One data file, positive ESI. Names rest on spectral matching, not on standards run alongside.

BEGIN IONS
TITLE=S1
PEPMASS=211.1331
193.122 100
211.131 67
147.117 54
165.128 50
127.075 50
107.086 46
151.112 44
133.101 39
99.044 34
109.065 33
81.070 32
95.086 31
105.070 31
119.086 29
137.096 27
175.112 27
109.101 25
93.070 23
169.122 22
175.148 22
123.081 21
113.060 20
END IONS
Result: Unknown. Eluted at 6.1 min.

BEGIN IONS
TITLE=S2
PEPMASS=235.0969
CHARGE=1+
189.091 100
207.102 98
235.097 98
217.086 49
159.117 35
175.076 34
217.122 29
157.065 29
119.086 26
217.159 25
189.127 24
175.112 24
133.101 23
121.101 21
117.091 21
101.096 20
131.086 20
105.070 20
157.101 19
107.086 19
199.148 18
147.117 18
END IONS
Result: Composition C13H15O4+; not identified further. Eluted at 6.4 min.
Peaks: 235.097 = precursor | 217.086 = C13H13O3+ loss of H2O | 207.102 = C12H15O3+ loss of CO | 189.091 = C12H13O2+ loss of CH2O2 | 175.076 = C11H11O2+ loss of C2H4O2 | 157.101 = C12H13+ loss of CH2O4 | 157.065 = C11H9O+ loss of C2H6O3 | 147.117 = C11H15+ loss of C2O4 | 133.101 = C10H13+ | 131.086 = C10H11+ | 119.086 = C9H11+ | 107.086 = C8H11+ | 105.070 = C8H9+

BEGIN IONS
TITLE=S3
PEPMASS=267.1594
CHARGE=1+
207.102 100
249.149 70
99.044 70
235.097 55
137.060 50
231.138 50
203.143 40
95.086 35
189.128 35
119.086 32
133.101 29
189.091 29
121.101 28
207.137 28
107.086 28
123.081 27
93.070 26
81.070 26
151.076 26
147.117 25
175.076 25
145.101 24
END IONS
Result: Unknown. Eluted at 6.3 min.

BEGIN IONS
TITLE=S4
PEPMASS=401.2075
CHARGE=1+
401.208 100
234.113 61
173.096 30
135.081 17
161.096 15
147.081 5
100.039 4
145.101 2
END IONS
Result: Likely formula C22H28N2O5 ([M+H]+, ion C22H29N2O5+). Eluted at 6.3 min.
Candidates for C22H28N2O5 [M+H]+, with the chance of each: CC(Cc1ccc(OCC2CNC(=O)O2)cc1)NCC(O)COc1ccccc1 (in silico) 0.20 | none of these 0.80
Peaks: 401.208 = precursor | 234.113 = C13H16NO3+ | 173.096 = C12H13O+ | 161.096 = C11H13O+ | 147.081 = C10H11O+ | 145.101 = C11H13+ | 135.081 = C9H11O+ | 100.039 = C4H6NO2+

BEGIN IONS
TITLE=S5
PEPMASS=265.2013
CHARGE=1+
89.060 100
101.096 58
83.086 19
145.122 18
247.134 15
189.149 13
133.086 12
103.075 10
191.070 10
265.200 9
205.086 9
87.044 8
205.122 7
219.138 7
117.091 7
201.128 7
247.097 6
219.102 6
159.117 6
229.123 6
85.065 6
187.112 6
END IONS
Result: Likely formula C13H28O5 ([M+H]+, ion C13H29O5+). Class: Organooxygen compounds. Eluted at 6.2 min.
Peaks: 265.200 = precursor | 189.149 = C10H21O3+ loss of C3H8O2 | 145.122 = C8H17O2+ | 133.086 = C6H13O3+ | 117.091 = C6H13O2+ | 103.075 = C5H11O2+ | 101.096 = C6H13O+ | 89.060 = C4H9O2+ | 87.044 = C4H7O2+ | 85.065 = C5H9O+ | 83.086 = C6H11+

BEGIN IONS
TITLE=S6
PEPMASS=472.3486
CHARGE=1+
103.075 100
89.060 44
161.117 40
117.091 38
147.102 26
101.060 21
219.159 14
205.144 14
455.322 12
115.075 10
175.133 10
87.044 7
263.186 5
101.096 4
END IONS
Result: Likely formula C22H46O9 ([M+NH4]+, ion C22H50NO9+). Class: Organooxygen compounds. Eluted at 6.4 min.
Peaks: 455.322 = C22H47O9+ loss of NH3 | 219.159 = C11H23O4+ | 205.144 = C10H21O4+ | 175.133 = C9H19O3+ | 161.117 = C8H17O3+ | 147.102 = C7H15O3+ | 117.091 = C6H13O2+ | 115.075 = C6H11O2+ | 103.075 = C5H11O2+ | 101.096 = C6H13O+ | 101.060 = C5H9O2+ | 89.060 = C4H9O2+ | 87.044 = C4H7O2+

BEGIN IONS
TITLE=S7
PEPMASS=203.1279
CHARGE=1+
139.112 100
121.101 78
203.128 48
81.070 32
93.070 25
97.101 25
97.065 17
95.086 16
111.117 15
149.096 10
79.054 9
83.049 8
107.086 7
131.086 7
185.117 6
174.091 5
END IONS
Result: Tentative: Sebacic acid (C10H18O4, [M+H]+), O=C(O)CCCCCCCCC(=O)O, or a close isomer. (Fatty Acyls). Eluted at 6.2 min.
Peaks: 203.128 = precursor | 149.096 = C10H13O+ loss of 3 H2O | 139.112 = C9H15O+ loss of CH2O2 + H2O | 131.086 = C10H11+ loss of H8O4 | 111.117 = C8H15+ loss of C2H4O4 | 107.086 = C8H11+ loss of C2H8O4 | 97.101 = C7H13+ | 97.065 = C6H9O+ | 95.086 = C7H11+ | 93.070 = C7H9+ | 83.049 = C5H7O+ | 81.070 = C6H9+ | 79.054 = C6H7+

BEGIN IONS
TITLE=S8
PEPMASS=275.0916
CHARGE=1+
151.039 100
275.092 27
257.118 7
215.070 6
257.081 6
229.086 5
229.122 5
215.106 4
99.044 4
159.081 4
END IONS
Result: Best ion formula, uncertain: C15H15O5+. This ion alone may not settle the call. Eluted at 6.1 min.
Peaks: 275.092 = precursor | 257.081 = C15H13O4+ loss of H2O | 229.086 = C14H13O3+ loss of CH2O2 | 215.070 = C13H11O3+ loss of C2H4O2 | 159.081 = C11H11O+ | 151.039 = C8H7O3+ | 99.044 = C5H7O2+

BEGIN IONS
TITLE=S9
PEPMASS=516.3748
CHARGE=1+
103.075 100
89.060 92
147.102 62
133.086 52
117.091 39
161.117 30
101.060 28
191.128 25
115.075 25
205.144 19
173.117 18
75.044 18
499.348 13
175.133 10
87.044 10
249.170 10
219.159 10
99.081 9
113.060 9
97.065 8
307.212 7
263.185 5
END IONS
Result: Likely formula C24H50O10 ([M+NH4]+, ion C24H54NO10+). Class: Organooxygen compounds. Eluted at 6.5 min.
Peaks: 499.348 = C24H51O10+ loss of NH3 | 263.185 = C13H27O5+ | 249.170 = C12H25O5+ | 219.159 = C11H23O4+ | 205.144 = C10H21O4+ | 191.128 = C9H19O4+ | 175.133 = C9H19O3+ | 173.117 = C9H17O3+ | 161.117 = C8H17O3+ | 147.102 = C7H15O3+ | 133.086 = C6H13O3+ | 117.091 = C6H13O2+ | 115.075 = C6H11O2+ | 113.060 = C6H9O2+ | 103.075 = C5H11O2+ | 101.060 = C5H9O2+ | 99.081 = C6H11O+ | 97.065 = C6H9O+ | 89.060 = C4H9O2+ | 87.044 = C4H7O2+ | 75.044 = C3H7O2+

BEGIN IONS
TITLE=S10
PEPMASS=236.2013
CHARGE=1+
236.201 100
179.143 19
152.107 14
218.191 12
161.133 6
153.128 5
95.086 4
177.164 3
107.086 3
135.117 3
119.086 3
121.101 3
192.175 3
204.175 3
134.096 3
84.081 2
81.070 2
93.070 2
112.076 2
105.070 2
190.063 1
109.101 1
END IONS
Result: Composition C15H26NO+; not identified further. Eluted at 6.5 min.
Peaks: 236.201 = precursor | 218.191 = C15H24N+ loss of H2O | 204.175 = C14H22N+ loss of CH4O | 192.175 = C13H22N+ loss of C2H4O | 179.143 = C12H19O+ loss of C3H7N | 177.164 = C13H21+ loss of C2H5NO | 161.133 = C12H17+ loss of C3H9NO | 153.128 = C10H17O+ loss of C5H9N | 152.107 = C9H14NO+ loss of C6H12 | 135.117 = C10H15+ | 134.096 = C9H12N+ | 119.086 = C9H11+ | 112.076 = C6H10NO+ | 109.101 = C8H13+ | 107.086 = C8H11+ | 105.070 = C8H9+ | 95.086 = C7H11+ | 93.070 = C7H9+ | 84.081 = C5H10N+ | 81.070 = C6H9+

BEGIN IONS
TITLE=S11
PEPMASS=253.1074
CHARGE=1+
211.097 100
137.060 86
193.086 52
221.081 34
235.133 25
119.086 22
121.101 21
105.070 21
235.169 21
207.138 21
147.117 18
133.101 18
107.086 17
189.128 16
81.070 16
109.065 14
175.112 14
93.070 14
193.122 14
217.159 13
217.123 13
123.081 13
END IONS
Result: Composition C13H17O5+; not identified further. Eluted at 6.5 min.
Peaks: 221.081 = C12H13O4+ loss of CH4O | 211.097 = C11H15O4+ loss of C2H2O | 193.086 = C11H13O3+ loss of C2H4O2 | 175.112 = C12H15O+ loss of CH2O4 | 147.117 = C11H15+ | 137.060 = C8H9O2+ | 133.101 = C10H13+ | 123.081 = C8H11O+ | 119.086 = C9H11+ | 109.065 = C7H9O+ | 107.086 = C8H11+ | 105.070 = C8H9+ | 93.070 = C7H9+ | 81.070 = C6H9+

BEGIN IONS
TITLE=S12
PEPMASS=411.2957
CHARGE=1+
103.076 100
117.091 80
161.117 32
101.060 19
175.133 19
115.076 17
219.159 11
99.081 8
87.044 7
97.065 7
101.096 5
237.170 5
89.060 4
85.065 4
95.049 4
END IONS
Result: Likely formula C20H42O8 ([M+H]+, ion C20H43O8+). Eluted at 6.3 min.
Candidates for C20H42O8 [M+H]+, with the chance of each: CC(O)COC(C)COC(C)COC(C)COC(C)COC(C)COCCO (in silico) 0.06 | CC(CO)OCC(C)OCC(C)OCC(C)OCC(C)OCC(C)OCCO (in silico) 0.05 | CCOCC(O)COC(C)COC(C)COC(C)COC(C)COC(C)CO 0.03 | none of these 0.86
Peaks: 237.170 = C11H25O5+ | 219.159 = C11H23O4+ | 175.133 = C9H19O3+ | 161.117 = C8H17O3+ | 117.091 = C6H13O2+ | 115.076 = C6H11O2+ | 103.076 = C5H11O2+ | 101.096 = C6H13O+ | 101.060 = C5H9O2+ | 99.081 = C6H11O+ | 97.065 = C6H9O+ | 95.049 = C6H7O+ | 89.060 = C4H9O2+ | 87.044 = C4H7O2+ | 85.065 = C5H9O+

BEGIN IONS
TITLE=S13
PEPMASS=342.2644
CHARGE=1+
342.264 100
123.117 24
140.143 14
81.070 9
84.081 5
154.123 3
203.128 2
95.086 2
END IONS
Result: Composition C19H36NO4+; not identified further. Class: Fatty Acyls. Eluted at 6.4 min.
Peaks: 342.264 = precursor | 203.128 = C10H19O4+ | 154.123 = C9H16NO+ | 140.143 = C9H18N+ | 123.117 = C9H15+ | 95.086 = C7H11+ | 84.081 = C5H10N+ | 81.070 = C6H9+

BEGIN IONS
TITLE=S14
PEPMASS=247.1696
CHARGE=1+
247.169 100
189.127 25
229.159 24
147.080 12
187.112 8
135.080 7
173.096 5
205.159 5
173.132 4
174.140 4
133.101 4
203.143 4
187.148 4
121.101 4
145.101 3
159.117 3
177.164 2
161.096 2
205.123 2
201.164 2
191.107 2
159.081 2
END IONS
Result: Likely formula C16H22O2 ([M+H]+, ion C16H23O2+). Eluted at 6.4 min.
Candidates for C16H22O2 [M+H]+, with the chance of each: CC(=O)C=C(C)C=CC1C(C)=CC(=O)CC1(C)C 0.06 | 10-butyl-2-methyltricyclo[6.3.0.01,5]undec-10-ene-3,7-dione, CCCCC1=CC23C(CC(=O)C2C)CC(=O)C3C1 0.05 | none of these 0.89
Peaks: 247.169 = precursor | 229.159 = C16H21O+ loss of H2O | 205.159 = C14H21O+ loss of C2H2O | 205.123 = C13H17O2+ loss of C3H6 | 203.143 = C14H19O+ loss of C2H4O | 201.164 = C15H21+ loss of CH2O2 | 191.107 = C12H15O2+ loss of C4H8 | 189.127 = C13H17O+ loss of C3H6O | 187.148 = C14H19+ loss of C2H4O2 | 187.112 = C13H15O+ loss of C3H8O | 177.164 = C13H21+ loss of C3H2O2 | 174.140 = C13H18+• | 173.132 = C13H17+ loss of C3H6O2 | 173.096 = C12H13O+ loss of C4H10O | 161.096 = C11H13O+ loss of C5H10O | 159.117 = C12H15+ loss of C4H8O2 | 159.081 = C11H11O+ loss of C5H12O | 147.080 = C10H11O+ | 145.101 = C11H13+ | 135.080 = C9H11O+ | 133.101 = C10H13+

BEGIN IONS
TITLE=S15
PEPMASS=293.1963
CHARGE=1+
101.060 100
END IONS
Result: Likely formula C14H28O6 ([M+H]+, ion C14H29O6+). Eluted at 6.2 min.
Candidates for C14H28O6 [M+H]+, with the chance of each: CCC(=O)OCCOCCOCCOCCOC(C)C (in silico) 0.05 | CC(=O)OCC(C)OCC(C)OCC(C)OCC(C)O (in silico) 0.04 | CC(=O)OC(C)COC(C)COC(C)COC(C)CO (in silico) 0.03 | none of these 0.88
Peaks: 101.060 = C5H9O2+

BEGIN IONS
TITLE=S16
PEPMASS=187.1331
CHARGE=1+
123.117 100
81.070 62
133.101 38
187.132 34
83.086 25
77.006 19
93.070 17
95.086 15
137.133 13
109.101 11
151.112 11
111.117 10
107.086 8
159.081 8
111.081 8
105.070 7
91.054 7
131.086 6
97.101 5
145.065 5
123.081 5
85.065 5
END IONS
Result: Likely formula C10H18O3 ([M+H]+, ion C10H19O3+). Eluted at 6.3 min.
Peaks: 187.132 = precursor | 151.112 = C10H15O+ loss of 2 H2O | 133.101 = C10H13+ loss of 3 H2O | 123.117 = C9H15+ loss of CH2O2 + H2O | 123.081 = C8H11O+ loss of C2H8O2 | 111.117 = C8H15+ loss of C2H4O3 | 111.081 = C7H11O+ loss of C3H8O2 | 109.101 = C8H13+ loss of C2H6O3 | 107.086 = C8H11+ loss of C2H8O3 | 105.070 = C8H9+ loss of C2H10O3 | 97.101 = C7H13+ loss of C3H6O3 | 95.086 = C7H11+ loss of C3H8O3 | 93.070 = C7H9+ loss of C3H10O3 | 91.054 = C7H7+ loss of C3H12O3 | 85.065 = C5H9O+ | 83.086 = C6H11+ | 81.070 = C6H9+

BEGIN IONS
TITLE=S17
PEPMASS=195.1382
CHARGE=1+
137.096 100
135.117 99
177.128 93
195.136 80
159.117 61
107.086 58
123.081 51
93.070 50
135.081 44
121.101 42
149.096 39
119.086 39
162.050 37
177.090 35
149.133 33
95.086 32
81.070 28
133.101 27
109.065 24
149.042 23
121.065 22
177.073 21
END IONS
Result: Not annotated. Eluted at 6.2 min.

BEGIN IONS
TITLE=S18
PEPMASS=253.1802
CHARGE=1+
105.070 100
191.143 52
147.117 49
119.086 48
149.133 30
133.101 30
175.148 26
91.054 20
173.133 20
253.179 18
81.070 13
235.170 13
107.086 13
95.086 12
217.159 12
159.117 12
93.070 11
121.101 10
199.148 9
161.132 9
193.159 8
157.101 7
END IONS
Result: Composition C15H25O3+; not identified further. Eluted at 6.5 min.
Peaks: 253.179 = precursor | 235.170 = C15H23O2+ loss of H2O | 217.159 = C15H21O+ loss of 2 H2O | 199.148 = C15H19+ loss of 3 H2O | 193.159 = C13H21O+ loss of C2H4O2 | 191.143 = C13H19O+ loss of C2H6O2 | 175.148 = C13H19+ loss of C2H6O3 | 173.133 = C13H17+ loss of C2H8O3 | 161.132 = C12H17+ loss of C3H8O3 | 159.117 = C12H15+ loss of C3H10O3 | 157.101 = C12H13+ loss of C3H12O3 | 149.133 = C11H17+ | 147.117 = C11H15+ | 133.101 = C10H13+ | 119.086 = C9H11+ | 107.086 = C8H11+ | 105.070 = C8H9+ | 95.086 = C7H11+ | 93.070 = C7H9+ | 91.054 = C7H7+ | 81.070 = C6H9+

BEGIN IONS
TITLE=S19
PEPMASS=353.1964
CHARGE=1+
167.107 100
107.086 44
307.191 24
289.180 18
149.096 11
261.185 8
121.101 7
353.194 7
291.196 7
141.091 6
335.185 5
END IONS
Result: Composition C19H29O6+; not identified further. Eluted at 6.3 min.
Peaks: 353.194 = precursor | 335.185 = C19H27O5+ loss of H2O | 307.191 = C18H27O4+ loss of CH2O2 | 291.196 = C18H27O3+ loss of CH2O3 | 289.180 = C18H25O3+ loss of CH2O2 + H2O | 261.185 = C17H25O2+ loss of C2H4O4 | 167.107 = C10H15O2+ | 149.096 = C10H13O+ | 141.091 = C8H13O2+ | 107.086 = C8H11+

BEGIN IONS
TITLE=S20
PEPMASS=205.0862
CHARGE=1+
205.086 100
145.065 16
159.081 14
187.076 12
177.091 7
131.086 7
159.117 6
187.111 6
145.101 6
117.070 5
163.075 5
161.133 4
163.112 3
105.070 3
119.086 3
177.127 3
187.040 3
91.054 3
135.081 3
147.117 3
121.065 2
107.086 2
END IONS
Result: Composition C12H13O3+; not identified further. Eluted at 6.4 min.
Peaks: 205.086 = precursor | 187.076 = C12H11O2+ loss of H2O | 177.091 = C11H13O2+ loss of CO | 163.075 = C10H11O2+ loss of C2H2O | 159.081 = C11H11O+ loss of CH2O2 | 145.065 = C10H9O+ loss of C2H4O2 | 135.081 = C9H11O+ loss of C3H2O2 | 131.086 = C10H11+ loss of C2H2O3 | 121.065 = C8H9O+ loss of C4H4O2 | 119.086 = C9H11+ loss of C3H2O3 | 117.070 = C9H9+ loss of C3H4O3 | 107.086 = C8H11+ loss of C4H2O3 | 105.070 = C8H9+ | 91.054 = C7H7+

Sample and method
Source given for the study: environmental samples
Mass spectrometer: Q Exactive
Study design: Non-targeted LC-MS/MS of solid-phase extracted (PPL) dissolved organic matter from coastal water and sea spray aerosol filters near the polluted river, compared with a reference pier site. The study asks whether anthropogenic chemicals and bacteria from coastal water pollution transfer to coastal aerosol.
Material: aerosol filter extract
Dataset: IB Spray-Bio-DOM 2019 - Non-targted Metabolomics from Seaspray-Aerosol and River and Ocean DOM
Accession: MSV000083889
